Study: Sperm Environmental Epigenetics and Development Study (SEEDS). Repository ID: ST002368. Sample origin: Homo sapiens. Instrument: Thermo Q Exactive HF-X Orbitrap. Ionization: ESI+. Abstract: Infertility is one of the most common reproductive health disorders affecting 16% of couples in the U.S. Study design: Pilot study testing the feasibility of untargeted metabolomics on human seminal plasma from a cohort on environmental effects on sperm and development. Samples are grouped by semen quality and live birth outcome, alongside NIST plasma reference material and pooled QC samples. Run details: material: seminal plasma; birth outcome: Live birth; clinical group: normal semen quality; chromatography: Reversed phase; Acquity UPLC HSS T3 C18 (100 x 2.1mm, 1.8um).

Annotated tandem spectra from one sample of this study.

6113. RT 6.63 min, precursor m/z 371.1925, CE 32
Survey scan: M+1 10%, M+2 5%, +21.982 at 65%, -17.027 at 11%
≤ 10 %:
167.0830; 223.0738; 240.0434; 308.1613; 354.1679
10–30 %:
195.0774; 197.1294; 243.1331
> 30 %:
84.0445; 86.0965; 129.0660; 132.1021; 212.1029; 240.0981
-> Ion C16H27N4O6+, likely [M+H]+ of C16H26N4O6; structure open. Estimated probability 0.82.
Structure candidates for C16H26N4O6 [M+H]+, most likely first: CC(C)CC(NC(=O)C(CCC(N)=O)NC(=O)C1CCC(=O)N1)C(=O)O (in silico), p=0.09; CCC(C)C(NC(=O)C(CCC(N)=O)NC(=O)C1CCC(=O)N1)C(=O)O (in silico), p=0.03; something else, p=0.88
Peak assignments: 84.0445: C4H6NO+; 86.0965: C5H12N+; 129.0660: C5H9N2O2+; 132.1021: C6H14NO2+; 195.0774: C9H11N2O3+; 197.1294: C10H17N2O2+; 212.1029: C9H14N3O3+; 240.0981: C10H14N3O4+; 308.1613: C15H22N3O4+

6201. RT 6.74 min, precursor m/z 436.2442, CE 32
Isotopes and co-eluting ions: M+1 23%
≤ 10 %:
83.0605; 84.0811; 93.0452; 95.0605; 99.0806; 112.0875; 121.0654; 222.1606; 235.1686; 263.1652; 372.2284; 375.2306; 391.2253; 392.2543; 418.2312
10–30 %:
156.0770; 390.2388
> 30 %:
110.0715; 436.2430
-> Ion C22H34N3O6+, likely [M+H]+ of C22H33N3O6; structure open. Likely class: Carboxylic acids and derivatives. Estimated probability 0.86.
Peak assignments: 83.0605: C4H7N2+; 95.0605: C5H7N2+; 110.0715: C5H8N3+; 112.0875: C5H10N3+; 156.0770: C6H10N3O2+; 222.1606: C12H20N3O+; 372.2284: C21H30N3O3+; 390.2388: C21H32N3O4+; 392.2543: C21H34N3O4+; 436.2430: precursor

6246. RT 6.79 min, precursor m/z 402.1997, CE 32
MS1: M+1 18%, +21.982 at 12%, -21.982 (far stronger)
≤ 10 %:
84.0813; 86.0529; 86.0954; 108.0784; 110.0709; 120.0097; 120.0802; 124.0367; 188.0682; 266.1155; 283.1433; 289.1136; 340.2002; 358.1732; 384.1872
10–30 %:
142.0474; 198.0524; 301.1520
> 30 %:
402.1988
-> Ion C19H29N3NaO5+, likely [M+Na]+ of C19H29N3O5; structure open. Likely class: Polypeptides. Estimated probability 0.99.
Structure candidates for C19H29N3O5 [M+Na]+, most likely first: Leu-Phe-Thr, CC(C)CC(N)C(=O)NC(Cc1ccccc1)C(=O)NC(C(=O)O)C(C)O, p=0.07; Ile-Phe-Thr, CCC(C)C(N)C(=O)NC(Cc1ccccc1)C(=O)NC(C(=O)O)C(C)O, p=0.04; something else, p=0.89
Peak assignments: 108.0784: C5H11NNa+; 110.0709: C5H8N3+; 124.0367: C4H7NNaO2+; 142.0474: C4H9NNaO3+; 188.0682: C9H11NNaO2+; 198.0524: C10H9NNaO2+; 266.1155: C15H17NNaO2+; 283.1433: C17H19N2O2+; 301.1520: C15H22N2NaO3+; 340.2002: C18H27N3NaO2+; 358.1732: C17H25N3NaO4+; 402.1988: precursor

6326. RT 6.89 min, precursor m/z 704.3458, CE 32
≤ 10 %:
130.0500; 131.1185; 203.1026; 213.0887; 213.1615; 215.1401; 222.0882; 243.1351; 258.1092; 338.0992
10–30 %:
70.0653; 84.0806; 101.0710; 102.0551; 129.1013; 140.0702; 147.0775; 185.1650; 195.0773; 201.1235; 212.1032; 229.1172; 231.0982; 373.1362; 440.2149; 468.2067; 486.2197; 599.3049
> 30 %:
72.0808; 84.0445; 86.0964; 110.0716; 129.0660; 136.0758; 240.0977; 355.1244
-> Ion C29H50N7O13+, likely [M+H]+ of C29H49N7O13; structure open. Estimated probability 0.97.
Peak assignments: 70.0653: C4H8N+; 72.0808: C4H10N+; 84.0445: C4H6NO+; 84.0806: C5H10N+; 86.0964: C5H12N+; 101.0710: C4H9N2O+; 102.0551: C4H8NO2+; 110.0716: C5H8N3+; 129.0660: C5H9N2O2+; 130.0500: C5H8NO3+; 131.1185: C6H15N2O+; 136.0758: C8H10NO+; 140.0702: C7H10NO2+; 147.0775: C5H11N2O3+; 185.1650: C10H21N2O+; 195.0773: C9H11N2O3+; 201.1235: C9H17N2O3+; 203.1026: C8H15N2O4+; 212.1032: C9H14N3O3+; 213.0887: C10H9N6+; 215.1401: C10H19N2O3+; 222.0882: C10H12N3O3+; 229.1172: C8H15N5O3+•; 240.0977: C10H14N3O4+; 243.1351: C12H15N6+; 373.1362: C14H21N4O8+; 440.2149: C19H30N5O7+; 599.3049: C26H43N6O10+

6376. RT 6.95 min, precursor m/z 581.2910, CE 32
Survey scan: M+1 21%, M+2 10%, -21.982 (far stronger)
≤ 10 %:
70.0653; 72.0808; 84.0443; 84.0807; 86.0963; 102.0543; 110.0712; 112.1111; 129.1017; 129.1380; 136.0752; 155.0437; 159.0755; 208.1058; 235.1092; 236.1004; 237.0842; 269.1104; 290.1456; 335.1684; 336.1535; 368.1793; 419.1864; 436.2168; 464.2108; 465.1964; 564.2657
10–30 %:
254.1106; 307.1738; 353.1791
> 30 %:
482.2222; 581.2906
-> Ion C24H42N6NaO9+, likely [M+Na]+ of C24H42N6O9; structure open. Likely class: Carboxylic acids and derivatives. Estimated probability 1.00.
Structure candidates for C24H42N6O9 [M+Na]+, most likely first: CC(C)C(NC(=O)C(CCC(=O)O)NC(=O)C(NC(=O)C(NC(=O)C(N)CC(N)=O)C(C)C)C(C)C)C(=O)O (in silico), p=0.18; something else, p=0.82
Peak assignments: 72.0808: C4H10N+; 84.0443: C4H6NO+; 86.0963: C5H12N+; 110.0712: C5H8N3+; 129.1017: C6H13N2O+; 136.0752: C8H10NO+; 208.1058: C8H15N3NaO2+; 236.1004: C9H15N3NaO3+; 290.1456: C10H20N5O5+; 336.1535: C14H23N3NaO5+; 436.2168: C18H31N5NaO6+; 464.2108: C19H31N5NaO7+; 465.1964: C19H30N4NaO8+; 482.2222: C19H33N5NaO8+; 564.2657: C24H39N5NaO9+; 581.2906: precursor

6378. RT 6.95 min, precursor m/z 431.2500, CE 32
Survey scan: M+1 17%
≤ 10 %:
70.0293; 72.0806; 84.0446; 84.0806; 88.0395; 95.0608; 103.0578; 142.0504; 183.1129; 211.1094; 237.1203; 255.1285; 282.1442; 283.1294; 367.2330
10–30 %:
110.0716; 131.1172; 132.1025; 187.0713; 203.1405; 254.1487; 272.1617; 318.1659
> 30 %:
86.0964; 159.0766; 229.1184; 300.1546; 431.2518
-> Ion C19H35N4O7+, likely [M+H]+ of C19H34N4O7; structure open. Estimated probability 1.00.
Peak assignments: 72.0806: C4H10N+; 84.0446: C4H6NO+; 84.0806: C5H10N+; 86.0964: C5H12N+; 88.0395: C3H6NO2+; 110.0716: C5H8N3+; 131.1172: C6H15N2O+; 132.1025: C6H14NO2+; 159.0766: C6H11N2O3+; 183.1129: C9H15N2O2+; 187.0713: C7H11N2O4+; 229.1184: C10H17N2O4+; 300.1546: C13H22N3O5+; 318.1659: C13H24N3O6+; 367.2330: C18H31N4O4+; 431.2518: precursor

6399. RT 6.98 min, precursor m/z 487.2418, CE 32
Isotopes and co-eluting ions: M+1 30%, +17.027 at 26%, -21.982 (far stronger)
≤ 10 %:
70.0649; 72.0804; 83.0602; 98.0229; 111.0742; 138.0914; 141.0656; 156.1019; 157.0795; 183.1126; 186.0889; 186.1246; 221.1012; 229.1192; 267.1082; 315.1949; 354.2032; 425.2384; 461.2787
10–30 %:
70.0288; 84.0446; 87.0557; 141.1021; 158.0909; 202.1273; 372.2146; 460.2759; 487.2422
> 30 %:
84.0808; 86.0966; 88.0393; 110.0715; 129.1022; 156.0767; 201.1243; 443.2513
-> The ion is C24H36N2NaO7+. This ion alone may not settle the call. Estimated probability 0.97.
Peak assignments: 70.0288: C3H4NO+; 70.0649: C4H8N+; 72.0804: C4H10N+; 83.0602: C4H7N2+; 84.0446: C4H6NO+; 84.0808: C5H10N+; 86.0966: C5H12N+; 87.0557: C3H7N2O+; 88.0393: C3H6NO2+; 98.0229: C4H4NO2+; 129.1022: C6H13N2O+; 138.0914: C8H12NO+; 141.0656: C6H9N2O2+; 141.1021: C7H13N2O+; 156.1019: C8H14NO2+; 183.1126: C9H15N2O2+; 186.0889: C10H13NNaO+; 186.1246: C11H17NNa+; 221.1012: C9H17O6+; 315.1949: C20H27O3+; 354.2032: C20H29NNaO3+; 372.2146: C20H31NNaO4+; 443.2513: C23H36N2NaO5+; 487.2422: precursor

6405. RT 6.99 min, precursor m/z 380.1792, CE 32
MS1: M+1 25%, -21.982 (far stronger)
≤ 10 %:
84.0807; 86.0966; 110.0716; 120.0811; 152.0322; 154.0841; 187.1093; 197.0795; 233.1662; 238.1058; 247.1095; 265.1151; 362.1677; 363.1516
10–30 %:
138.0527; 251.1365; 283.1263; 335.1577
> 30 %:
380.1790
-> Ion C16H27N3NaO6+, likely [M+Na]+ of C16H27N3O6; structure open. Likely class: Carboxylic acids and derivatives. Estimated probability 0.96.
Peak assignments: 84.0807: C5H10N+; 86.0966: C5H12N+; 110.0716: C5H8N3+; 120.0811: C8H10N+; 138.0527: C5H9NNaO2+; 152.0322: C5H7NNaO3+; 154.0841: C6H13NNaO2+; 187.1093: C11H16NaO+; 238.1058: C10H17NNaO4+; 251.1365: C11H20N2NaO3+; 265.1151: C11H18N2NaO4+; 283.1263: C11H20N2NaO5+; 335.1577: C15H24N2NaO5+; 362.1677: C16H25N3NaO5+; 363.1516: C16H24N2NaO6+; 380.1790: precursor

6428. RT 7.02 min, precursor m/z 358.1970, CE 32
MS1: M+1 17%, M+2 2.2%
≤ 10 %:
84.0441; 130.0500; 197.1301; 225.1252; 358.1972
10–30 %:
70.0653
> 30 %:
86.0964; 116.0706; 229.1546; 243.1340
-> Ion C16H28N3O6+, likely [M+H]+ of C16H27N3O6; structure open. Likely class: Carboxylic acids and derivatives. Estimated probability 0.94.
Structure candidates for C16H27N3O6 [M+H]+, most likely first: CCC(C)C(NC(=O)C(CO)NC(C)=O)C(=O)N1CCCC1C(=O)O (in silico), p=0.12; something else, p=0.88
Peak assignments: 70.0653: C4H8N+; 86.0964: C5H12N+; 116.0706: C5H10NO2+; 229.1546: C11H21N2O3+; 243.1340: C11H19N2O4+; 358.1972: precursor

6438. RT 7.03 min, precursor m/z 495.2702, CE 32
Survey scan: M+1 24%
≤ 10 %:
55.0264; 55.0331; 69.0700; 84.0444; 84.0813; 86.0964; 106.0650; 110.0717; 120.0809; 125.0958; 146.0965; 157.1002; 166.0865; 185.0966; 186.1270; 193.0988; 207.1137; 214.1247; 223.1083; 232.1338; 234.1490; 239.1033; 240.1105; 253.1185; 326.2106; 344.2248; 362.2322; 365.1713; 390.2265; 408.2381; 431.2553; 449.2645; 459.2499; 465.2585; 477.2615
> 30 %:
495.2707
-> Level 4: C25H38N2O8 | [M+H]+.
Peak assignments: 69.0700: C5H9+; 84.0444: C4H6NO+; 84.0813: C5H10N+; 86.0964: C5H12N+; 106.0650: C7H8N+; 120.0809: C8H10N+; 125.0958: C8H13O+; 146.0965: C10H12N+; 166.0865: C9H12NO2+; 185.0966: C13H13O+; 186.1270: C13H16N+; 207.1137: C11H15N2O2+; 223.1083: C11H15N2O3+; 232.1338: C14H18NO2+; 234.1490: C14H20NO2+; 239.1033: C11H15N2O4+; 240.1105: C11H16N2O4+•; 253.1185: C12H17N2O4+; 326.2106: C21H28NO2+; 344.2248: C24H28N2+•; 362.2322: C21H32NO4+; 365.1713: C18H25N2O6+; 390.2265: C22H32NO5+; 408.2381: C22H34NO6+; 431.2553: C24H35N2O5+; 449.2645: C24H37N2O6+; 459.2499: C25H35N2O6+; 465.2585: C24H37N2O7+; 477.2615: C25H37N2O7+; 495.2707: precursor

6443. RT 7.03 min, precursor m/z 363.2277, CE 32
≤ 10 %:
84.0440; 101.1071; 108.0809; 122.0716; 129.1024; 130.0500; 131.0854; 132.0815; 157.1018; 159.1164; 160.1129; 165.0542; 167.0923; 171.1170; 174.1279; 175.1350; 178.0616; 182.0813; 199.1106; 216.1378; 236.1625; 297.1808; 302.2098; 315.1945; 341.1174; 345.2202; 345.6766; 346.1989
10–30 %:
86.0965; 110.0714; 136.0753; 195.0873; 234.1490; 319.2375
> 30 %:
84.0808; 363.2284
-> The ion is C20H31N2O4+. Estimated probability 0.98.
Peak assignments: 84.0440: C4H6NO+; 84.0808: C5H10N+; 86.0965: C5H12N+; 101.1071: C5H13N2+; 108.0809: C7H10N+; 129.1024: C6H13N2O+; 130.0500: C5H8NO3+; 131.0854: C10H11+; 132.0815: C9H10N+; 136.0753: C8H10NO+; 157.1018: C12H13+; 159.1164: C12H15+; 160.1129: C11H14N+; 165.0542: C9H9O3+; 171.1170: C13H15+; 174.1279: C12H16N+; 182.0813: C9H12NO3+; 216.1378: C14H18NO+; 234.1490: C14H20NO2+; 297.1808: C15H25N2O4+; 319.2375: C19H31N2O2+; 363.2284: precursor

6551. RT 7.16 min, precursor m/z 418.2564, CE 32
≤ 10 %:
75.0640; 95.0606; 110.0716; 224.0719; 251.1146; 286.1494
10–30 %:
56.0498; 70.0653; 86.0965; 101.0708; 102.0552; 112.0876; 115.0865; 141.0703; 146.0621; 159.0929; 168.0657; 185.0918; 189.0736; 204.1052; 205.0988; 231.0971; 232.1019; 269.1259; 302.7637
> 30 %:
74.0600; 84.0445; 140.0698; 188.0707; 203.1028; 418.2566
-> The ion is C22H37NNaO5+. This ion alone may not settle the call. Estimated probability 0.97.
Peak assignments: 56.0498: C3H6N+; 70.0653: C4H8N+; 74.0600: C3H8NO+; 84.0445: C4H6NO+; 86.0965: C5H12N+; 102.0552: C4H8NO2+; 140.0698: C7H10NO2+; 168.0657: C8H10NO3+; 188.0707: C11H10NO2+; 189.0736: C6H14NaO5+; 269.1259: C13H19NO5+•; 418.2566: precursor

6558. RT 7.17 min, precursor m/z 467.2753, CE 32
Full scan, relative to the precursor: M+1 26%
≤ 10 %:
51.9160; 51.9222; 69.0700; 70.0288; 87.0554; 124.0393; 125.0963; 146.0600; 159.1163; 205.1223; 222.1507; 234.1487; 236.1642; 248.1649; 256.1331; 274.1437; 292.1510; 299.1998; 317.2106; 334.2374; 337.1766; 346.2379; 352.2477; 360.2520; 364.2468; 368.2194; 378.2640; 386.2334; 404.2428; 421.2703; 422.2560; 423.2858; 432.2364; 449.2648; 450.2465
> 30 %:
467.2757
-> Tentative composition C24H39N2O7+. Estimated probability 0.81.
Peak assignments: 69.0700: C5H9+; 70.0288: C3H4NO+; 87.0554: C3H7N2O+; 124.0393: C6H6NO2+; 125.0963: C8H13O+; 146.0600: C9H8NO+; 159.1163: C12H15+; 205.1223: C13H17O2+; 234.1487: C14H20NO2+; 236.1642: C14H22NO2+; 248.1649: C15H22NO2+; 256.1331: C16H18NO2+; 274.1437: C16H20NO3+; 299.1998: C20H27O2+; 317.2106: C20H29O3+; 334.2374: C20H32NO3+; 337.1766: C17H25N2O5+; 346.2379: C21H32NO3+; 352.2477: C20H34NO4+; 368.2194: C20H32O6+•; 378.2640: C22H36NO4+; 386.2334: C23H32NO4+; 404.2428: C23H34NO5+; 421.2703: C23H37N2O5+; 423.2858: C23H39N2O5+; 449.2648: C24H37N2O6+; 467.2757: precursor

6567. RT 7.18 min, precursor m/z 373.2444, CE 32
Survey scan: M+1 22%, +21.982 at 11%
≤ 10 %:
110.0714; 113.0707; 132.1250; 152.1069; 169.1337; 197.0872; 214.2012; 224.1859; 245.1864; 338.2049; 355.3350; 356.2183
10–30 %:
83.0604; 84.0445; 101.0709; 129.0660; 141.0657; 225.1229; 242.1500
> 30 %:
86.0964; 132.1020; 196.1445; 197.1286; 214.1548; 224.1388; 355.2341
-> The ion is C17H33N4O5+. Likely class: Carboxylic acids and derivatives. Estimated probability 1.00.
Peak assignments: 83.0604: C4H7N2+; 84.0445: C4H6NO+; 86.0964: C5H12N+; 101.0709: C4H9N2O+; 129.0660: C5H9N2O2+; 132.1020: C6H14NO2+; 141.0657: C6H9N2O2+; 152.1069: C9H14NO+; 169.1337: C9H17N2O+; 196.1445: C10H18N3O+; 197.1286: C10H17N2O2+; 214.1548: C10H20N3O2+; 224.1388: C11H18N3O2+; 225.1229: C11H17N2O3+; 242.1500: C11H20N3O3+; 245.1864: C12H25N2O3+; 355.2341: C17H31N4O4+; 356.2183: C17H30N3O5+

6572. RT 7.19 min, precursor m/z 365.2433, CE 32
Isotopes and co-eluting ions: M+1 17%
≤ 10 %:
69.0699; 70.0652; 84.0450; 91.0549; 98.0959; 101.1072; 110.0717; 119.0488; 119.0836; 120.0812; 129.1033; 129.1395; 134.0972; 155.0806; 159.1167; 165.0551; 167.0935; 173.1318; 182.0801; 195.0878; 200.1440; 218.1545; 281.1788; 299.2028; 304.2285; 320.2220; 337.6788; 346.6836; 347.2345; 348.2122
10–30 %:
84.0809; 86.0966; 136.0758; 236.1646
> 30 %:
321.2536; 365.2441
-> Tentative composition C20H33N2O4+. Estimated probability 0.81.
Peak assignments: 69.0699: C5H9+; 84.0809: C5H10N+; 86.0966: C5H12N+; 91.0549: C7H7+; 101.1072: C5H13N2+; 120.0812: C8H10N+; 129.1033: C6H13N2O+; 134.0972: C9H12N+; 136.0758: C8H10NO+; 159.1167: C12H15+; 165.0551: C9H9O3+; 173.1318: C13H17+; 218.1545: C14H20NO+; 236.1646: C14H22NO2+; 320.2220: C19H30NO3+; 321.2536: C19H33N2O2+; 365.2441: precursor

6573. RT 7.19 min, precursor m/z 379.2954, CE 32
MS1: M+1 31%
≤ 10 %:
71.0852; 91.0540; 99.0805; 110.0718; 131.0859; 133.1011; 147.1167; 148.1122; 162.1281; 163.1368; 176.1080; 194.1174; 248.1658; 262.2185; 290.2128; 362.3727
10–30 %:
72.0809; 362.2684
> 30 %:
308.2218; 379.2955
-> Tentative composition C22H39N2O3+. Estimated probability 0.78.
Peak assignments: 72.0809: C4H10N+; 131.0859: C10H11+; 133.1011: C10H13+; 148.1122: C10H14N+; 162.1281: C11H16N+; 176.1080: C11H14NO+; 194.1174: C11H16NO2+; 308.2218: C18H30NO3+; 362.2684: C22H36NO3+; 379.2955: precursor

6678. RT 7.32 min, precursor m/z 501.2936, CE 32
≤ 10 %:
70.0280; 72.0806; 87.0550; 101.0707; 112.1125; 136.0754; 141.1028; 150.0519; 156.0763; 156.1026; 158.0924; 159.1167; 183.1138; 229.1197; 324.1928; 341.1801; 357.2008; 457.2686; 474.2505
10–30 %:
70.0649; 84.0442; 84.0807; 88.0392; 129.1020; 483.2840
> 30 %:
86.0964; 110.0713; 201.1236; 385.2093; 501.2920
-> The ion is C26H42N2NaO6+. This ion alone may not settle the call. Estimated probability 0.91.
Peak assignments: 70.0649: C4H8N+; 72.0806: C4H10N+; 84.0442: C4H6NO+; 84.0807: C5H10N+; 86.0964: C5H12N+; 87.0550: C3H7N2O+; 88.0392: C3H6NO2+; 101.0707: C4H9N2O+; 112.1125: C7H14N+; 129.1020: C6H13N2O+; 156.1026: C8H14NO2+; 201.1236: C9H17N2O3+; 229.1197: C13H18NaO2+; 324.1928: C19H27NNaO2+; 357.2008: C15H30N2NaO6+; 385.2093: C20H30N2NaO4+; 483.2840: C26H40N2NaO5+; 501.2920: precursor

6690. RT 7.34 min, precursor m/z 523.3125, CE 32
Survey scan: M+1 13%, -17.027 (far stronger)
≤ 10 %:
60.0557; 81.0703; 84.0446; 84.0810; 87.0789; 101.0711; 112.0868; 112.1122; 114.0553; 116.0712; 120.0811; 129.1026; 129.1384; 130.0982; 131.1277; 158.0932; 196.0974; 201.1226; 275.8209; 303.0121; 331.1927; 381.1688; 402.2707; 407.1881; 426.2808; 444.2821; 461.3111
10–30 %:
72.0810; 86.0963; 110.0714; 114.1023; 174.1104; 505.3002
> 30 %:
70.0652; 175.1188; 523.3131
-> The ion is C26H43N4O7+. This ion alone may not settle the call. Estimated probability 0.95.
Peak assignments: 70.0652: C4H8N+; 72.0810: C4H10N+; 81.0703: C6H9+; 84.0446: C4H6NO+; 84.0810: C5H10N+; 86.0963: C5H12N+; 110.0714: C5H8N3+; 112.0868: C5H10N3+; 112.1122: C7H14N+; 114.0553: C5H8NO2+; 114.1023: C5H12N3+; 116.0712: C5H10NO2+; 120.0811: C8H10N+; 129.1026: C6H13N2O+; 129.1384: C7H17N2+; 130.0982: C5H12N3O+; 158.0932: C6H12N3O2+; 175.1188: C6H15N4O2+; 201.1226: C9H17N2O3+; 461.3111: C25H41N4O4+; 523.3131: precursor
